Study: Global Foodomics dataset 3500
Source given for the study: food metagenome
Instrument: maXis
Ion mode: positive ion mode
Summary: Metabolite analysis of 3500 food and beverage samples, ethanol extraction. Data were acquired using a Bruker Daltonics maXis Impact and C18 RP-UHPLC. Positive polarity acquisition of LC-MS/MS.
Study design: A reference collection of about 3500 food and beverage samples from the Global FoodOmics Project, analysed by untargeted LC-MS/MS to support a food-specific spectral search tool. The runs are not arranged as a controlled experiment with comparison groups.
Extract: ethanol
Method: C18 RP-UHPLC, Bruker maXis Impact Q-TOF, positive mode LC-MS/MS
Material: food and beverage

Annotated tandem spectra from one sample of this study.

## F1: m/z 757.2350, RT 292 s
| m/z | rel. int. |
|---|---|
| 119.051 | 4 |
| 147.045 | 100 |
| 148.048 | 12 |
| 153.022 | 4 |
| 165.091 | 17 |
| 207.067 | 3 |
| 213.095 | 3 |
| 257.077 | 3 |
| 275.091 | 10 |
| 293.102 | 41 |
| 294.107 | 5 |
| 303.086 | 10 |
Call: The ion is C37H41O17+. Class: Flavonoids. Estimated probability 0.96.
Peak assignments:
303.086 = C16H15O6+
293.102 = C15H17O6+
275.091 = C15H15O5+
165.091 = C10H13O2+
147.045 = C9H7O2+

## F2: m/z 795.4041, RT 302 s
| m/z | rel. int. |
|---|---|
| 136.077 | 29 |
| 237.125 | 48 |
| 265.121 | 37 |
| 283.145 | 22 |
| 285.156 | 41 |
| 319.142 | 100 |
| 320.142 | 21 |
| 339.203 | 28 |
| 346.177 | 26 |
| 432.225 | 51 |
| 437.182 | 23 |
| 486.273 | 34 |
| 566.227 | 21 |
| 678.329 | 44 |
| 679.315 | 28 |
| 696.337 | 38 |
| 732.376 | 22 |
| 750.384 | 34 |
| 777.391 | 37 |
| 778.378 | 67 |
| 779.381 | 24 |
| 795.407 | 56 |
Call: Likely formula C39H54N8O10 ([M+H]+, ion C39H55N8O10+). Class: Carboxylic acids and derivatives. Estimated probability 0.95.
Peak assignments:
795.407 = C39H55N8O10+ precursor
778.378 = C39H52N7O10+
777.391 = C39H53N8O9+
750.384 = C38H52N7O9+
732.376 = C38H50N7O8+
696.337 = C34H46N7O9+
679.315 = C34H43N6O9+
237.125 = C12H17N2O3+
136.077 = C8H10NO+

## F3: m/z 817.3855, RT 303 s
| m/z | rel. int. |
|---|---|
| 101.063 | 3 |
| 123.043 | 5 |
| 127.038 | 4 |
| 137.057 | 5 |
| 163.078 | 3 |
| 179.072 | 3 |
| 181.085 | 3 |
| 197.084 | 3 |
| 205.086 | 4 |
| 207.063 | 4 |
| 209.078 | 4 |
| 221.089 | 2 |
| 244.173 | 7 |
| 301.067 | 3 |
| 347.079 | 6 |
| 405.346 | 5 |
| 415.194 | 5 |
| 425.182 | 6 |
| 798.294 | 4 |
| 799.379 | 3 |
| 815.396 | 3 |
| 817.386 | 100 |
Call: Likely formula C39H54N8O10 ([M+Na]+, ion C39H54N8NaO10+). Class: Carboxylic acids and derivatives. This ion alone may not settle the call. Estimated probability 0.91.
Peak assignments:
817.386 = C39H54N8NaO10+ precursor
799.379 = C39H52N8NaO9+
205.086 = C12H13O3+
179.072 = C10H11O3+

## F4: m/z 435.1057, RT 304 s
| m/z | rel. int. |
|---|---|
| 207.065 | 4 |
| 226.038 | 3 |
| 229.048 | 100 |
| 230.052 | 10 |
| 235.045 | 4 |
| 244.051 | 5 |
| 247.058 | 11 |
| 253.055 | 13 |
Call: The ion is C22H20NaO8+. Estimated probability 0.99.
Peak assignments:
247.058 = C11H12NaO5+
229.048 = C11H10NaO4+

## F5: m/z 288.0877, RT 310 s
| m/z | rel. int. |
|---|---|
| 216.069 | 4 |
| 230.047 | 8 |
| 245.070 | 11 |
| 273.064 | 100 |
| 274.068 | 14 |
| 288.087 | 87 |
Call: Likely formula C15H13NO5 ([M+H]+, ion C15H14NO5+). Estimated probability 0.99.
Peak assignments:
288.087 = C15H14NO5+ precursor
230.047 = C12H8NO4+

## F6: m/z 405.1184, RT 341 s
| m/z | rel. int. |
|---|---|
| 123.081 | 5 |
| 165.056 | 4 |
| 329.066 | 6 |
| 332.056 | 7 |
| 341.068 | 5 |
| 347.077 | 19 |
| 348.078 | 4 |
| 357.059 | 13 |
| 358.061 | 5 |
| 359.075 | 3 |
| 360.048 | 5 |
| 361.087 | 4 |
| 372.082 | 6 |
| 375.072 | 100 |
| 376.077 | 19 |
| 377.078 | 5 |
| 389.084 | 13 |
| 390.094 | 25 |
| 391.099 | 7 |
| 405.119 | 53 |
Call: Likely formula C20H20O9 ([M+H]+, ion C20H21O9+). Class: Flavonoids. Estimated probability 0.97.
Peak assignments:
405.119 = C20H21O9+ precursor
375.072 = C18H15O9+
347.077 = C17H15O8+
341.068 = C18H13O7+
329.066 = C17H13O7+
123.081 = C8H11O+

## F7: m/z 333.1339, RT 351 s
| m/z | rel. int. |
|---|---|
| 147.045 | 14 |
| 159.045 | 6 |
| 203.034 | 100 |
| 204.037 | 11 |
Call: Likely formula C18H20O6 ([M+H]+, ion C18H21O6+). Class: Coumarins and derivatives. Estimated probability 0.99.
Candidates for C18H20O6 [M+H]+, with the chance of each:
CCOC(C)(C)C(O)COc1c2ccoc2cc2oc(=O)ccc12, p=0.30
CCOC(COc1c2ccoc2cc2oc(=O)ccc12)C(C)(C)O (in silico), p=0.03
not listed, p=0.67
Peak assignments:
203.034 = C11H7O4+
159.045 = C10H7O2+
147.045 = C9H7O2+

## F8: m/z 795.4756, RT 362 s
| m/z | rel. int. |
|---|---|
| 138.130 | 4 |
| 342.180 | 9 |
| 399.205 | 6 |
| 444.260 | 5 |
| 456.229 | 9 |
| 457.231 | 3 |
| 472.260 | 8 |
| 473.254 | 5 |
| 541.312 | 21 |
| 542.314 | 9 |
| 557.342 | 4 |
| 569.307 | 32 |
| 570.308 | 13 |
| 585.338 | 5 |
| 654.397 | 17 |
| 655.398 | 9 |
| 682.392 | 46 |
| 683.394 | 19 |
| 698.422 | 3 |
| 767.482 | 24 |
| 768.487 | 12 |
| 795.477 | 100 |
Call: Likely formula C41H62N8O8 ([M+H]+, ion C41H63N8O8+). Class: Carboxylic acids and derivatives. Estimated probability 0.99.
Candidates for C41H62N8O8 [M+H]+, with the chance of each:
CC(C)CC1N=C(O)C(CC(C)C)N=C(O)C(CC(C)C)N=C(O)CN=C(O)CN=C(O)C(Cc2ccccc2)N=C(O)C2CCCN2C(=O)C2CCCN2C1=O, p=0.20
CCC(C)C1N=C(O)C(CC(C)C)N=C(O)C(CC(C)C)N=C(O)CN=C(O)CN=C(O)C(Cc2ccccc2)N=C(O)C2CCCN2C(=O)C2CCCN2C1=O (in silico), p=0.05
CCC(C)C1N=C(O)C(CC(C)C)N=C(O)CN=C(O)CN=C(O)C(Cc2ccccc2)N=C(O)C2CCCN2C(=O)C2CCCN2C(=O)C(CC(C)C)N=C1O (in silico), p=0.05
CCC(C)C1N=C(O)CN=C(O)CN=C(O)C(Cc2ccccc2)N=C(O)C2CCCN2C(=O)C2CCCN2C(=O)C(CC(C)C)N=C(O)C(CC(C)C)N=C1O (in silico), p=0.03
not listed, p=0.67
Peak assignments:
795.477 = C41H63N8O8+ precursor
767.482 = C40H63N8O7+
698.422 = C36H56N7O7+
682.392 = C35H52N7O7+
138.130 = C9H16N+

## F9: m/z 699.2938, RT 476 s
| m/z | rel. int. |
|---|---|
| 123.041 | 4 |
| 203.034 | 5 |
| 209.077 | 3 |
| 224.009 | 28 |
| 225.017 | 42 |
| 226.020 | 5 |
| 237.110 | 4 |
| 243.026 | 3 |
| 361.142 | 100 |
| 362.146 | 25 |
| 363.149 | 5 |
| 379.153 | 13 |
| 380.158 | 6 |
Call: The ion is C42H44NaO8+. Class: Prenol lipids. Estimated probability 0.98.
Peak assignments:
225.017 = C11H6NaO4+
203.034 = C11H7O4+
123.041 = C5H8NaO2+

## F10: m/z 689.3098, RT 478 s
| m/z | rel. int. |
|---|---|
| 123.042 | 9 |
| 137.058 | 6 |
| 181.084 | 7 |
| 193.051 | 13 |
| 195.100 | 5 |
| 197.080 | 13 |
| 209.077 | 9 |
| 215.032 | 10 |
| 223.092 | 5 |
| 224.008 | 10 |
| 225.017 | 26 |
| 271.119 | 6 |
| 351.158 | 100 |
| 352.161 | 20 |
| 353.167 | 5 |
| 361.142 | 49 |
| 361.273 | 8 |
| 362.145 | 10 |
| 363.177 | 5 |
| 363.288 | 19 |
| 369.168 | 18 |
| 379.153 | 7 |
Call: Unknown.

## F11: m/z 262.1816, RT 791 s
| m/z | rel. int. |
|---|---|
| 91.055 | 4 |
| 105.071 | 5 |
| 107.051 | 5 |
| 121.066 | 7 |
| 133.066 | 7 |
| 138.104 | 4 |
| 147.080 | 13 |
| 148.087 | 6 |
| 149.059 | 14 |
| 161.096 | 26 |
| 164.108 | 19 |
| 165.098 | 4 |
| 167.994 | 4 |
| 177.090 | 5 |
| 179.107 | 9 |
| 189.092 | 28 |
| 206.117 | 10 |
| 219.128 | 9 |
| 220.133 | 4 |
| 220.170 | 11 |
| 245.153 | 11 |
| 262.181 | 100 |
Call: The ion is C16H24NO2+. Estimated probability 0.99.
Peak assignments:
262.181 = C16H24NO2+ precursor
245.153 = C16H21O2+
220.170 = C14H22NO+
206.117 = C12H16NO2+
189.092 = C12H13O2+
179.107 = C11H15O2+
164.108 = C10H14NO+
161.096 = C11H13O+
149.059 = C9H9O2+
147.080 = C10H11O+
133.066 = C9H9O+
121.066 = C8H9O+
107.051 = C7H7O+
105.071 = C8H9+
91.055 = C7H7+
